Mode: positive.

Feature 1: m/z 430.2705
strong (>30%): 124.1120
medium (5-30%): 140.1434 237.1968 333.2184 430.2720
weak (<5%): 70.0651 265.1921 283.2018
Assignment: Ion formula C24H36N3O4+; adduct and structure open. Retention time: 396 s.
Peak formulas, by exact mass: 430.2720 C24H36N3O4+ (precursor) | 333.2184 C19H29N2O3+ (C5H7NO lost) | 237.1968 C14H25N2O+ | 140.1434 C9H18N+ | 124.1120 C8H14N+

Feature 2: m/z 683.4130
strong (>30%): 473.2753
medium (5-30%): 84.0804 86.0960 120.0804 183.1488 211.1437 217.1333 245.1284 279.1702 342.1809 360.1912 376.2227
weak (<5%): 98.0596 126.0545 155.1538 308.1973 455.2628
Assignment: C36H55N6O7+; most likely C36H54N6O7 as [M+H]+. No structure assigned. Class: Polypeptides. Retention time: 396 s.
Peak formulas, by exact mass: 473.2753 C25H37N4O5+ | 376.2227 C20H30N3O4+ | 360.1912 C19H26N3O4+ | 342.1809 C19H24N3O3+ | 279.1702 C15H23N2O3+ | 245.1284 C14H17N2O2+ | 217.1333 C13H17N2O+ | 211.1437 C11H19N2O2+ | 183.1488 C10H19N2O+ | 155.1538 C9H19N2+ | 120.0804 C8H10N+ | 98.0596 C5H8NO+ | 86.0960 C5H12N+ | 84.0804 C5H10N+

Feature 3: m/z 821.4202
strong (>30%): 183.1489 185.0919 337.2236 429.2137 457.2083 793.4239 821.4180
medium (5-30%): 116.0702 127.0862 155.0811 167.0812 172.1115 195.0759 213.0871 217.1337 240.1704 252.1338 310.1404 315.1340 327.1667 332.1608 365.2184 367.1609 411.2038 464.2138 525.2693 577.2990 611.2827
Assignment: C41H57N8O10+; most likely C41H56N8O10 as [M+H]+. No structure assigned. Retention time: 397 s.
Peak formulas, by exact mass: 821.4180 C41H57N8O10+ (precursor) | 793.4239 C40H57N8O9+ (CO lost) | 464.2138 C21H30N5O7+ | 252.1338 C12H18N3O3+ | 240.1704 C12H22N3O2+ | 217.1337 C13H17N2O+ | 213.0871 C9H13N2O4+ | 195.0759 C9H11N2O3+ | 185.0919 C8H13N2O3+ | 183.1489 C10H19N2O+ | 172.1115 C12H14N+ | 167.0812 C8H11N2O2+ | 155.0811 C7H11N2O2+ | 127.0862 C6H11N2O+ | 116.0702 C5H10NO2+

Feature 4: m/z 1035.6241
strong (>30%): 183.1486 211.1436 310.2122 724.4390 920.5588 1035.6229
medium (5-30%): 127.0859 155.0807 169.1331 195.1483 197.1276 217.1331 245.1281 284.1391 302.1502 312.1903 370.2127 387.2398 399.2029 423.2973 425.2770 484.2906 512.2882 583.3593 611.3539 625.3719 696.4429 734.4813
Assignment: No confident match or formula. Retention time: 397 s.

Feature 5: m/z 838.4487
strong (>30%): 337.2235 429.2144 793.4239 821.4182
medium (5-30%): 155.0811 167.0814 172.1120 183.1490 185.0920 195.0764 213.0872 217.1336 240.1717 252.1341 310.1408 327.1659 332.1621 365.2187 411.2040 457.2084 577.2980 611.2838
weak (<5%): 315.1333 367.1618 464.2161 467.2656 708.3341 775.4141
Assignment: C41H60N9O10+; most likely C41H56N8O10 as [M+NH4]+. No structure assigned. Retention time: 400 s.
Peak formulas, by exact mass: 821.4182 C41H57N8O10+ (NH3 lost) | 793.4239 C40H57N8O9+ (CH3NO lost) | 775.4141 C40H55N8O8+ (CH5NO2 lost) | 708.3341 C35H46N7O9+ | 577.2980 C27H41N6O8+ | 332.1621 C18H18N7+ | 252.1341 C12H18N3O3+ | 217.1336 C13H17N2O+ | 213.0872 C9H13N2O4+ | 195.0764 C9H11N2O3+ | 185.0920 C8H13N2O3+ | 183.1490 C10H19N2O+ | 172.1120 C12H14N+ | 167.0814 C8H11N2O2+ | 155.0811 C7H11N2O2+

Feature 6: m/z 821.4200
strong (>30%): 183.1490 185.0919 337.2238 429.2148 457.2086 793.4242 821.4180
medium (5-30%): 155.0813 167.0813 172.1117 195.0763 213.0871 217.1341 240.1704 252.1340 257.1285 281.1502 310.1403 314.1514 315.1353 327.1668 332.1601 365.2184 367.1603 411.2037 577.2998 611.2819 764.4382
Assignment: C41H57N8O10+; most likely C41H56N8O10 as [M+H]+. No structure assigned. Retention time: 401 s.
Peak formulas, by exact mass: 821.4180 C41H57N8O10+ (precursor) | 793.4242 C40H57N8O9+ (CO lost) | 611.2819 C30H39N6O8+ | 337.2238 C17H29N4O3+ | 332.1601 C17H22N3O4+ | 257.1285 C15H17N2O2+ | 252.1340 C12H18N3O3+ | 240.1704 C12H22N3O2+ | 217.1341 C13H17N2O+ | 213.0871 C9H13N2O4+ | 195.0763 C9H11N2O3+ | 185.0919 C8H13N2O3+ | 183.1490 C10H19N2O+ | 172.1117 C12H14N+ | 167.0813 C8H11N2O2+ | 155.0813 C7H11N2O2+

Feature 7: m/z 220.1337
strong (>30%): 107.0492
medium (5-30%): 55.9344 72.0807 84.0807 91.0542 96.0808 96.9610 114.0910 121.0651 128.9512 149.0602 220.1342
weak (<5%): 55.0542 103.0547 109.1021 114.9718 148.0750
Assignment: Ion formula C13H18NO2+; adduct and structure open. Retention time: 402 s.
Peak formulas, by exact mass: 220.1342 C13H18NO2+ (precursor) | 149.0602 C9H9O2+ (C4H9N lost) | 121.0651 C8H9O+ (C5H9NO lost) | 114.0910 C6H12NO+ | 107.0492 C7H7O+ | 96.0808 C6H10N+ | 91.0542 C7H7+ | 84.0807 C5H10N+ | 72.0807 C4H10N+

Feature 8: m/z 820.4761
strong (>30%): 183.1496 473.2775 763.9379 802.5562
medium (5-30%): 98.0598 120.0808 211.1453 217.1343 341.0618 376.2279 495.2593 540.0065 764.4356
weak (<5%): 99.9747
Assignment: No annotation. Retention time: 402 s.

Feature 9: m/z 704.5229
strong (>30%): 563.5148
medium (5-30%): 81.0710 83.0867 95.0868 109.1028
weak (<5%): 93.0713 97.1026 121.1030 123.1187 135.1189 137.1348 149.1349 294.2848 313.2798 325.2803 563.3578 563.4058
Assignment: Ion formula C38H75NO8P+; adduct and structure open. Class: Glycerophospholipids. Retention time: 404 s.
Peak formulas, by exact mass: 563.5148 C33H72O4P+

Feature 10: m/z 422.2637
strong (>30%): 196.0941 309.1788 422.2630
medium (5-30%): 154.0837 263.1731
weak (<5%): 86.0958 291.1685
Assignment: C20H37N3NaO5+; most likely C20H37N3O5 as [M+Na]+. No structure assigned. Retention time: 408 s.
Peak formulas, by exact mass: 422.2630 C20H37N3NaO5+ (precursor) | 309.1788 C14H26N2NaO4+ | 263.1731 C13H24N2NaO2+ | 196.0941 C8H15NNaO3+ | 154.0837 C6H13NNaO2+

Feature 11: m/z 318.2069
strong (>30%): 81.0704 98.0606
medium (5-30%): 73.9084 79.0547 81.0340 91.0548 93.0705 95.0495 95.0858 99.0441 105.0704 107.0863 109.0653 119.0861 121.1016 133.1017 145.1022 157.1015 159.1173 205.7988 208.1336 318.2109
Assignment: Ion formula C19H28NO3+; adduct and structure open. Retention time: 409 s.
Peak formulas, by exact mass: 208.1336 C12H18NO2+ | 159.1173 C12H15+ | 157.1015 C12H13+ | 133.1017 C10H13+ | 121.1016 C9H13+ | 119.0861 C9H11+ | 109.0653 C7H9O+ | 107.0863 C8H11+ | 105.0704 C8H9+ | 99.0441 C5H7O2+ | 98.0606 C5H8NO+ | 95.0858 C7H11+ | 95.0495 C6H7O+ | 93.0705 C7H9+ | 91.0548 C7H7+ | 81.0704 C6H9+ | 81.0340 C5H5O+ | 79.0547 C6H7+

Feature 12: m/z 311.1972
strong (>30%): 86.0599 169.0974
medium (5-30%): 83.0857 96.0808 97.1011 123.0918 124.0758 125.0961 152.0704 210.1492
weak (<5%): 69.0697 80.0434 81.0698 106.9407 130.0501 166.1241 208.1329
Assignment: Tentative composition C16H27N2O4+. Class: Carboxylic acids and derivatives. Retention time: 414 s.
Peak formulas, by exact mass: 210.1492 C12H20NO2+ | 208.1329 C12H18NO2+ | 169.0974 C8H13N2O2+ | 152.0704 C8H10NO2+ | 130.0501 C5H8NO3+ | 125.0961 C8H13O+ | 124.0758 C7H10NO+ | 123.0918 C7H11N2+ | 97.1011 C7H13+ | 96.0808 C6H10N+ | 86.0599 C4H8NO+ | 83.0857 C6H11+ | 81.0698 C6H9+ | 69.0697 C5H9+

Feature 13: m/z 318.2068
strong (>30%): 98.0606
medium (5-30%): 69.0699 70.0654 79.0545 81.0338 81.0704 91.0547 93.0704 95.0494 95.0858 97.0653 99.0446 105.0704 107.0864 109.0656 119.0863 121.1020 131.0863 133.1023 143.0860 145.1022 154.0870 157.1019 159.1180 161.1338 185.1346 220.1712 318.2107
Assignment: Ion formula C19H28NO3+; adduct and structure open. Retention time: 418 s.
Peak formulas, by exact mass: 157.1019 C12H13+ | 154.0870 C8H12NO2+ | 143.0860 C11H11+ | 131.0863 C10H11+ | 121.1020 C9H13+ | 119.0863 C9H11+ | 109.0656 C7H9O+ | 107.0864 C8H11+ | 105.0704 C8H9+ | 99.0446 C5H7O2+ | 98.0606 C5H8NO+ | 97.0653 C6H9O+ | 95.0858 C7H11+ | 95.0494 C6H7O+ | 93.0704 C7H9+ | 91.0547 C7H7+ | 81.0704 C6H9+ | 81.0338 C5H5O+ | 79.0545 C6H7+ | 70.0654 C4H8N+ | 69.0699 C5H9+

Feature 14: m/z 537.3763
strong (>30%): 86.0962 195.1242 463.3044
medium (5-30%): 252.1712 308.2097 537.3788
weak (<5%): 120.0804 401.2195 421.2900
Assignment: Not annotated. Retention time: 419 s.

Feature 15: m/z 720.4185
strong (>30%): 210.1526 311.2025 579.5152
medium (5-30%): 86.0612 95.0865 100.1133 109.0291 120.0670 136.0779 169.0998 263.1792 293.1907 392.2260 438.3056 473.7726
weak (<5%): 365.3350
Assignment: Not annotated. Retention time: 420 s.

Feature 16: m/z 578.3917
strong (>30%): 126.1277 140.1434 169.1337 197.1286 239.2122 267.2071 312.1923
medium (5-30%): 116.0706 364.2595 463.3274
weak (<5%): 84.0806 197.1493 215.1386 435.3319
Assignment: C30H52N5O6+; most likely C30H51N5O6 as [M+H]+. No structure assigned. Class: Polypeptides. Retention time: 425 s.
Peak formulas, by exact mass: 463.3274 C25H43N4O4+ | 364.2595 C20H34N3O3+ | 312.1923 C15H26N3O4+ | 267.2071 C15H27N2O2+ | 239.2122 C14H27N2O+ | 197.1286 C10H17N2O2+ | 169.1337 C9H17N2O+ | 140.1434 C9H18N+ | 126.1277 C8H16N+ | 116.0706 C5H10NO2+

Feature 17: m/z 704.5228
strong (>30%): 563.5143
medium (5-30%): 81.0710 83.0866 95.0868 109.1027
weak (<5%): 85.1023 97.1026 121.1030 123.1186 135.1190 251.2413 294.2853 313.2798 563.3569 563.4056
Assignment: Ion formula C38H75NO8P+; adduct and structure open. Class: Glycerophospholipids. Retention time: 432 s.
Peak formulas, by exact mass: 563.5143 C33H72O4P+

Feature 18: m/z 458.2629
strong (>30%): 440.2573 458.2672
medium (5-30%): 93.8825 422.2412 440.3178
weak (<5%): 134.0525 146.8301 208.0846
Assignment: Not annotated. Retention time: 432 s.

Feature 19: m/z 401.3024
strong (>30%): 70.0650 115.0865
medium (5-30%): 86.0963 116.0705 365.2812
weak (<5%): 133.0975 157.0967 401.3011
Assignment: C21H41N2O5+; most likely C21H40N2O5 as [M+H]+. No structure assigned. Retention time: 435 s.
Peak formulas, by exact mass: 401.3011 C21H41N2O5+ (precursor) | 365.2812 C21H37N2O3+ (2 H2O lost) | 133.0975 C5H13N2O2+ | 116.0705 C5H10NO2+ | 115.0865 C5H11N2O+ | 86.0963 C5H12N+ | 70.0650 C4H8N+

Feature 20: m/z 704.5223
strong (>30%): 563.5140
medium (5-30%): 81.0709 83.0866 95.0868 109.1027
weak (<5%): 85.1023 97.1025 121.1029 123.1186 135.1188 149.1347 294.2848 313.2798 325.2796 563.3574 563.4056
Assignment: Ion formula C38H75NO8P+; adduct and structure open. Class: Glycerophospholipids. Retention time: 437 s.
Peak formulas, by exact mass: 563.5140 C33H72O4P+

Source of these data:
Source: Burkholderia
Mass spectrometer: Orbitrap ID-X
Run details: method: Orbitrap ID-X LC-MS/MS; extract: butanol; medium: M20
Dataset: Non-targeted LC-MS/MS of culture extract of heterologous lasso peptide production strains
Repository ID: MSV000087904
